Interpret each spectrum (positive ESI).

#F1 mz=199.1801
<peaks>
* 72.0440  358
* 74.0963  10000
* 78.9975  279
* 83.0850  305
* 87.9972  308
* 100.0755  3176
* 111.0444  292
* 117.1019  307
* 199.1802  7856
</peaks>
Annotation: Likely formula C11H22N2O ([M+H]+, ion C11H23N2O+). Class: Organic carbonic acids and derivatives. (p = 0.95). Observed at 11.9 min.
Peak assignments: m/z 199.1802 precursor | m/z 100.0755 C5H10NO+ loss of C6H13N | m/z 74.0963 C4H12N+
Candidates for C11H22N2O [M+H]+, with the chance of each: 3-cyclohexyl-1,1-diethylurea, CCN(CC)C(=O)NC1CCCCC1 0.20 | none of these 0.80

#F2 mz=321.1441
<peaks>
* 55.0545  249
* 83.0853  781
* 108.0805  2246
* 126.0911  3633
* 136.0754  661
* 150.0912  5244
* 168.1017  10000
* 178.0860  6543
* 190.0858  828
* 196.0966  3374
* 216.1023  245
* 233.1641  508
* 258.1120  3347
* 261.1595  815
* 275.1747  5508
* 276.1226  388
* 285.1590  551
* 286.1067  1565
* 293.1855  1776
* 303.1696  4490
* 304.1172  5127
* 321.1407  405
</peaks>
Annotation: Composition C16H21N2O5+; not identified further. This ion alone may not settle the call. (p = 0.91). Observed at 11.7 min.
Peak assignments: m/z 321.1407 precursor | m/z 304.1172 C16H18NO5+ loss of NH3 | m/z 286.1067 C16H16NO4+ loss of H2O + NH3 | m/z 258.1120 C15H16NO3+ loss of CH5NO2 | m/z 233.1641 C14H21N2O+ loss of C2O4 | m/z 196.0966 C10H14NO3+ | m/z 190.0858 C11H12NO2+ | m/z 178.0860 C10H12NO2+ | m/z 168.1017 C9H14NO2+ | m/z 150.0912 C9H12NO+ | m/z 136.0754 C8H10NO+ | m/z 126.0911 C7H12NO+ | m/z 108.0805 C7H10N+ | m/z 83.0853 C6H11+

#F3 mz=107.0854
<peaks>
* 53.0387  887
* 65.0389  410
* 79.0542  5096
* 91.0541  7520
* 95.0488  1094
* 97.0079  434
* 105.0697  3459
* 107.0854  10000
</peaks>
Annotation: Composition C8H11+; not identified further. (p = 1.00). Observed at 11.9 min.
Peak assignments: m/z 107.0854 precursor | m/z 91.0541 C7H7+ loss of CH4 | m/z 79.0542 C6H7+ loss of C2H4 | m/z 65.0389 C5H5+ loss of C3H6 | m/z 53.0387 C4H5+ loss of C4H6

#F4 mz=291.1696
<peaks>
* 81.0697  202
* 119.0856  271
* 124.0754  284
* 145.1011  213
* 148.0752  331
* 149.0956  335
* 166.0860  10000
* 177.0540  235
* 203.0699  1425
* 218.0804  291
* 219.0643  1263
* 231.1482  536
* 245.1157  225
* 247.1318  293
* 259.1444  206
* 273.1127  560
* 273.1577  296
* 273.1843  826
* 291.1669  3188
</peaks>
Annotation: Best ion formula, uncertain: C16H23N2O3+. (p = 0.76). Observed at 11.5 min.
Peak assignments: m/z 291.1669 precursor | m/z 231.1482 C14H19N2O+ loss of C2H4O2 | m/z 203.0699 C12H11O3+ loss of C4H12N2 | m/z 166.0860 C9H12NO2+

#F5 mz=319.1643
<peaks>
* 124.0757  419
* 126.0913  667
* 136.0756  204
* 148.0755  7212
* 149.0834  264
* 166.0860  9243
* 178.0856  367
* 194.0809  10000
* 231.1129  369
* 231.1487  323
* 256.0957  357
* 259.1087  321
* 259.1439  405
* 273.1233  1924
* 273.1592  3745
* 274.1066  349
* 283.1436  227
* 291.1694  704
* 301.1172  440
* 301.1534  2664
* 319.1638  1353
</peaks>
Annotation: Composition C17H23N2O4+; not identified further. (p = 0.99). Observed at 11.6 min.
Peak assignments: m/z 319.1638 precursor | m/z 301.1534 C17H21N2O3+ loss of H2O | m/z 291.1694 C16H23N2O3+ loss of CO | m/z 273.1592 C16H21N2O2+ loss of CH2O2 | m/z 273.1233 C15H17N2O3+ loss of C2H6O | m/z 259.1439 C15H19N2O2+ loss of C2H4O2 | m/z 194.0809 C10H12NO3+ | m/z 166.0860 C9H12NO2+ | m/z 148.0755 C9H10NO+ | m/z 126.0913 C7H12NO+ | m/z 124.0757 C7H10NO+

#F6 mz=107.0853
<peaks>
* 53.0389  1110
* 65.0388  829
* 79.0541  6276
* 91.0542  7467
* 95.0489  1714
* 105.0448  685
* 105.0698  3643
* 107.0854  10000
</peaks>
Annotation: Composition C8H11+; not identified further. (p = 1.00). Observed at 11.7 min.
Peak assignments: m/z 107.0854 precursor | m/z 91.0542 C7H7+ loss of CH4 | m/z 79.0541 C6H7+ loss of C2H4 | m/z 65.0388 C5H5+ loss of C3H6 | m/z 53.0389 C4H5+ loss of C4H6

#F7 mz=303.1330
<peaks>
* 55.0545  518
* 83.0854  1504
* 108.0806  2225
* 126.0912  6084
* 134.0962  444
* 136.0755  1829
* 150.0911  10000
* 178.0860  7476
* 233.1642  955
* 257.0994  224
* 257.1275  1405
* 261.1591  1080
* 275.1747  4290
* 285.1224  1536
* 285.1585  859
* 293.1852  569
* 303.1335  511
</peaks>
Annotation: Likely formula C16H18N2O4 ([M+H]+, ion C16H19N2O4+). (p = 0.84). Observed at 11.6 min.
Peak assignments: m/z 303.1335 precursor | m/z 285.1224 C16H17N2O3+ loss of H2O | m/z 257.1275 C15H17N2O2+ loss of CH2O2 | m/z 178.0860 C10H12NO2+ | m/z 150.0911 C9H12NO+ | m/z 136.0755 C8H10NO+ | m/z 134.0962 C9H12N+ | m/z 126.0912 C7H12NO+ | m/z 108.0806 C7H10N+ | m/z 83.0854 C6H11+ | m/z 55.0545 C4H7+

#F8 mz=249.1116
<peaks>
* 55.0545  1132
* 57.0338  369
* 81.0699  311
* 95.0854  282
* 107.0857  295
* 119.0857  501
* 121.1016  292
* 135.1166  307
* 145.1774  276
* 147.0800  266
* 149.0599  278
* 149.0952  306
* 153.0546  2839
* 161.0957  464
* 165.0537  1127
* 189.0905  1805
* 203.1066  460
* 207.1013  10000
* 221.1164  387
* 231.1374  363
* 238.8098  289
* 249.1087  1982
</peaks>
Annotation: Composition C14H17O4+; not identified further. (p = 1.00). Observed at 11.6 min.
Peak assignments: m/z 249.1087 precursor | m/z 207.1013 C12H15O3+ loss of C2H2O | m/z 203.1066 C13H15O2+ loss of CH2O2 | m/z 189.0905 C12H13O2+ loss of C2H4O2 | m/z 165.0537 C9H9O3+ loss of C5H8O | m/z 161.0957 C11H13O+ loss of C3H4O3 | m/z 153.0546 C8H9O3+ loss of C6H8O | m/z 119.0857 C9H11+ | m/z 55.0545 C4H7+

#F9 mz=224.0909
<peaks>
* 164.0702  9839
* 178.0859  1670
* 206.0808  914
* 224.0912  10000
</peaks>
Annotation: Composition C11H14NO4+; not identified further. (p = 0.99). Observed at 11.8 min.
Peak assignments: m/z 224.0912 precursor | m/z 206.0808 C11H12NO3+ loss of H2O | m/z 178.0859 C10H12NO2+ loss of CH2O2 | m/z 164.0702 C9H10NO2+ loss of C2H4O2

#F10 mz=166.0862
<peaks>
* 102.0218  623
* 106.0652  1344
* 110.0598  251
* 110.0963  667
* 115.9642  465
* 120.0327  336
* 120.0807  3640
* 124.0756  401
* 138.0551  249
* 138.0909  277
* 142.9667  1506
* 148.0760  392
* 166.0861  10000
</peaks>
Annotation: Composition C9H12NO2+; not identified further. (p = 1.00). Observed at 11.8 min.
Peak assignments: m/z 166.0861 precursor | m/z 148.0760 C9H10NO+ loss of H2O | m/z 138.0909 C8H12NO+ loss of CO | m/z 138.0551 C7H8NO2+ loss of C2H4 | m/z 124.0756 C7H10NO+ loss of C2H2O | m/z 120.0807 C8H10N+ loss of CH2O2 | m/z 110.0963 C7H12N+ loss of C2O2 | m/z 110.0598 C6H8NO+ loss of C3H4O | m/z 106.0652 C7H8N+ loss of C2H4O2

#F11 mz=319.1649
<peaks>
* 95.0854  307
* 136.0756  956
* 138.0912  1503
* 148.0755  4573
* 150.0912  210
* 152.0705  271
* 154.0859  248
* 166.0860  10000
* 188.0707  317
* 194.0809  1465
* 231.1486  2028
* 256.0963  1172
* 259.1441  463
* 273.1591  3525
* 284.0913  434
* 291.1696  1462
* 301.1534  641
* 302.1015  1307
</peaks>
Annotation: Likely formula C17H22N2O4 ([M+H]+, ion C17H23N2O4+). (p = 0.91). Observed at 11.8 min.
Peak assignments: m/z 301.1534 C17H21N2O3+ loss of H2O | m/z 291.1696 C16H23N2O3+ loss of CO | m/z 273.1591 C16H21N2O2+ loss of CH2O2 | m/z 259.1441 C15H19N2O2+ loss of C2H4O2 | m/z 256.0963 C15H14NO3+ loss of C2H9NO | m/z 231.1486 C14H19N2O+ loss of C3H4O3 | m/z 194.0809 C10H12NO3+ | m/z 166.0860 C9H12NO2+ | m/z 148.0755 C9H10NO+ | m/z 138.0912 C8H12NO+ | m/z 136.0756 C8H10NO+

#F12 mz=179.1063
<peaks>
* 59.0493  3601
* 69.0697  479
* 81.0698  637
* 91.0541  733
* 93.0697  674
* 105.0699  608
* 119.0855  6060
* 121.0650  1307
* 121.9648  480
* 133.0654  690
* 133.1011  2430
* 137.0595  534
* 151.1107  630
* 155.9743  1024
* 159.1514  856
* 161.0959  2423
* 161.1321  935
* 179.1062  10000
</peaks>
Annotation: Composition C11H15O2+; not identified further. (p = 1.00). Observed at 11.8 min.
Peak assignments: m/z 179.1062 precursor | m/z 161.0959 C11H13O+ loss of H2O | m/z 151.1107 C10H15O+ loss of CO | m/z 137.0595 C8H9O2+ loss of C3H6 | m/z 133.1011 C10H13+ loss of CH2O2 | m/z 133.0654 C9H9O+ loss of C2H6O | m/z 121.0650 C8H9O+ loss of C3H6O | m/z 119.0855 C9H11+ loss of C2H4O2 | m/z 105.0699 C8H9+ loss of C3H6O2 | m/z 93.0697 C7H9+ loss of C4H6O2 | m/z 91.0541 C7H7+ loss of C4H8O2 | m/z 81.0698 C6H9+ loss of C5H6O2 | m/z 69.0697 C5H9+ | m/z 59.0493 C3H7O+

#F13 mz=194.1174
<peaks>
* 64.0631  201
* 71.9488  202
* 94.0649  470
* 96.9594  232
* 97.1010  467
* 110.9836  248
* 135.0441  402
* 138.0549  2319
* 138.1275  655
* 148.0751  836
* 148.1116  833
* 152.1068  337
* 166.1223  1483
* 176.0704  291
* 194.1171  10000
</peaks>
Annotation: Likely formula C11H15NO2 ([M+H]+, ion C11H16NO2+). Class: Benzene and substituted derivatives. (p = 0.91). Observed at 11.8 min.
Peak assignments: m/z 194.1171 precursor | m/z 166.1223 C10H16NO+ loss of CO | m/z 152.1068 C9H14NO+ loss of C2H2O | m/z 148.1116 C10H14N+ loss of CH2O2 | m/z 148.0751 C9H10NO+ loss of C2H6O | m/z 138.1275 C9H16N+ loss of C2O2 | m/z 138.0549 C7H8NO2+ loss of C4H8 | m/z 135.0441 C8H7O2+ loss of C3H9N | m/z 97.1010 C7H13+ loss of C4H3NO2 | m/z 94.0649 C6H8N+
Candidates for C11H15NO2 [M+H]+, with the chance of each: Butyl 4-aminobenzoate, CCCCOC(=O)c1ccc(N)cc1 0.35 | Isobutamben, CC(C)COC(=O)c1ccc(N)cc1 0.05 | none of these 0.60

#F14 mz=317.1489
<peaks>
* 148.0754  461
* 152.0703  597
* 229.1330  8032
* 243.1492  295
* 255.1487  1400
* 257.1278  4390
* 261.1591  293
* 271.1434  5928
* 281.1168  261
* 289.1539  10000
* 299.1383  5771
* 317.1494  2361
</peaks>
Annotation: Likely formula C17H20N2O4 ([M+H]+, ion C17H21N2O4+). Class: Tetrapyrroles and derivatives. (p = 0.86). Observed at 11.7 min.
Peak assignments: m/z 317.1494 precursor | m/z 299.1383 C17H19N2O3+ loss of H2O | m/z 289.1539 C16H21N2O3+ loss of CO | m/z 271.1434 C16H19N2O2+ loss of CH2O2 | m/z 257.1278 C15H17N2O2+ loss of C2H4O2 | m/z 255.1487 C16H19N2O+ loss of CH2O3 | m/z 229.1330 C14H17N2O+ loss of C3H4O3 | m/z 152.0703 C8H10NO2+ | m/z 148.0754 C9H10NO+
Candidates for C17H20N2O4 [M+H]+, with the chance of each: CCC1=C(C)C(=O)NC1=Cc1[nH]c(C=O)c(CCC(=O)O)c1C (in silico) 0.11 | CCC1=C(C)C(=Cc2[nH]c(C=O)c(CCC(=O)O)c2C)NC1=O (in silico) 0.05 | none of these 0.84

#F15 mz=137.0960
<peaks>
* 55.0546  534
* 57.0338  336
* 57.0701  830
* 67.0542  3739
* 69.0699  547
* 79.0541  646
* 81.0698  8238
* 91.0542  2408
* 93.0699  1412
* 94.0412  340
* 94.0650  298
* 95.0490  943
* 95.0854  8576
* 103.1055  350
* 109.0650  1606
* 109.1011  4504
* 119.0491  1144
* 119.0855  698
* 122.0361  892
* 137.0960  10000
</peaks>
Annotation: Composition C9H13O+; not identified further. (p = 1.00). Observed at 11.7 min.
Peak assignments: m/z 137.0960 precursor | m/z 119.0855 C9H11+ loss of H2O | m/z 109.1011 C8H13+ loss of CO | m/z 109.0650 C7H9O+ loss of C2H4 | m/z 95.0854 C7H11+ loss of C2H2O | m/z 95.0490 C6H7O+ loss of C3H6 | m/z 93.0699 C7H9+ loss of C2H4O | m/z 91.0542 C7H7+ loss of C2H6O | m/z 81.0698 C6H9+ loss of C3H4O | m/z 79.0541 C6H7+ loss of C3H6O | m/z 69.0699 C5H9+ loss of C4H4O | m/z 67.0542 C5H7+ loss of C4H6O | m/z 57.0701 C4H9+ loss of C5H4O | m/z 55.0546 C4H7+ loss of C5H6O
Candidates for C9H12O [M+H]+, with the chance of each: 4-Ethyl-2-methylphenol, CCc1ccc(O)c(C)c1 0.05 | 2-Ethyl-6-methylphenol, CCc1cccc(C)c1O 0.04 | Cc1ccc(C(C)O)cc1 0.04 | 2-Ethyl-4-methylphenol, CCc1cc(C)ccc1O 0.03 | none of these 0.84

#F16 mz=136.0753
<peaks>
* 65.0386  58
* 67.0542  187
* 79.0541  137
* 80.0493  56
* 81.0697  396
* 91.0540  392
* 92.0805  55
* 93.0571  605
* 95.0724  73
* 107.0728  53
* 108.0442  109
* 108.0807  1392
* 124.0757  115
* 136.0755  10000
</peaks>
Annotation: Composition C8H10NO+; not identified further. May be an in-source fragment. (p = 1.00). Observed at 11.6 min.
Peak assignments: m/z 136.0755 precursor | m/z 108.0807 C7H10N+ loss of CO | m/z 108.0442 C6H6NO+ loss of C2H4 | m/z 93.0571 C6H7N+• | m/z 91.0540 C7H7+ loss of CH3NO | m/z 81.0697 C6H9+ loss of C2HNO | m/z 79.0541 C6H7+ loss of C2H3NO | m/z 67.0542 C5H7+ loss of C3H3NO | m/z 65.0386 C5H5+ loss of C3H5NO

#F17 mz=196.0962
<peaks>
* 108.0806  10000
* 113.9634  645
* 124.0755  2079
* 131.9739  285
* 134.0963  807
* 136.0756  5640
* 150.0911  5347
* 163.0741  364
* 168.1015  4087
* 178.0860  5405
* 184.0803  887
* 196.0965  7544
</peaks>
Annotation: Composition C10H14NO3+; not identified further. (p = 1.00). Observed at 11.6 min.
Peak assignments: m/z 196.0965 precursor | m/z 178.0860 C10H12NO2+ loss of H2O | m/z 168.1015 C9H14NO2+ loss of CO | m/z 150.0911 C9H12NO+ loss of CH2O2 | m/z 136.0756 C8H10NO+ loss of C2H4O2 | m/z 134.0963 C9H12N+ loss of CH2O3 | m/z 124.0755 C7H10NO+ loss of C3H4O2 | m/z 108.0806 C7H10N+ loss of C3H4O3

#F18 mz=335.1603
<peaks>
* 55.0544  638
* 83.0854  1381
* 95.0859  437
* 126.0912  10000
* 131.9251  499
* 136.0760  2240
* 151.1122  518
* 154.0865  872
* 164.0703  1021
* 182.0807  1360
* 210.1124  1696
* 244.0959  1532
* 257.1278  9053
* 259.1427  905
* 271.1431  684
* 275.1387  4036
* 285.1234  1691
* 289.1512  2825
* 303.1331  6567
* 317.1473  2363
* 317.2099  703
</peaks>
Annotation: Likely formula C17H22N2O5 ([M+H]+, ion C17H23N2O5+). (p = 0.90). Observed at 11.5 min.
Peak assignments: m/z 303.1331 C16H19N2O4+ loss of CH4O | m/z 285.1234 C16H17N2O3+ loss of CH6O2 | m/z 275.1387 C15H19N2O3+ loss of C2H4O2 | m/z 271.1431 C16H19N2O2+ loss of CH2O2 + H2O | m/z 257.1278 C15H17N2O2+ loss of C2H6O3 | m/z 244.0959 C14H14NO3+ loss of C3H9NO2 | m/z 210.1124 C11H16NO3+ | m/z 182.0807 C9H12NO3+ | m/z 164.0703 C9H10NO2+ | m/z 154.0865 C8H12NO2+ | m/z 151.1122 C10H15O+ | m/z 136.0760 C8H10NO+ | m/z 126.0912 C7H12NO+ | m/z 95.0859 C7H11+ | m/z 83.0854 C6H11+ | m/z 55.0544 C4H7+

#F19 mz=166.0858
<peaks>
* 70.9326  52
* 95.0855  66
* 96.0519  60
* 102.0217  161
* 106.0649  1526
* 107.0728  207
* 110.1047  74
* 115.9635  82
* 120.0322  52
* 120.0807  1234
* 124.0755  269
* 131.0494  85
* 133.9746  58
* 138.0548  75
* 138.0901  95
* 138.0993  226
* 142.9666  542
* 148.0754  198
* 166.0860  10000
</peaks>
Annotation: Composition C9H12NO2+; not identified further. (p = 1.00). Observed at 11.5 min.
Peak assignments: m/z 166.0860 precursor | m/z 148.0754 C9H10NO+ loss of H2O | m/z 138.0548 C7H8NO2+ loss of C2H4 | m/z 131.0494 C9H7O+ loss of H2O + NH3 | m/z 124.0755 C7H10NO+ loss of C2H2O | m/z 120.0807 C8H10N+ loss of CH2O2 | m/z 107.0728 C7H9N+• | m/z 106.0649 C7H8N+ loss of C2H4O2 | m/z 95.0855 C7H11+ loss of C2HNO2

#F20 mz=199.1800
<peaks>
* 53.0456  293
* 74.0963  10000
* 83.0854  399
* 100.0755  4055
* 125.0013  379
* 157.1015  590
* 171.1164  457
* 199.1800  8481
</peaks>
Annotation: Likely formula C11H22N2O ([M+H]+, ion C11H23N2O+). Class: Organic carbonic acids and derivatives. (p = 0.94). Observed at 11.8 min.
Peak assignments: m/z 199.1800 precursor | m/z 100.0755 C5H10NO+ loss of C6H13N | m/z 74.0963 C4H12N+
Candidates for C11H22N2O [M+H]+, with the chance of each: 3-cyclohexyl-1,1-diethylurea, CCN(CC)C(=O)NC1CCCCC1 0.20 | none of these 0.80

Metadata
Organism: Homo sapiens
Extract: wet
Method: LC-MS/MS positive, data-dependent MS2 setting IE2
Treatment: omnivore diet
Material: stool
Dataset: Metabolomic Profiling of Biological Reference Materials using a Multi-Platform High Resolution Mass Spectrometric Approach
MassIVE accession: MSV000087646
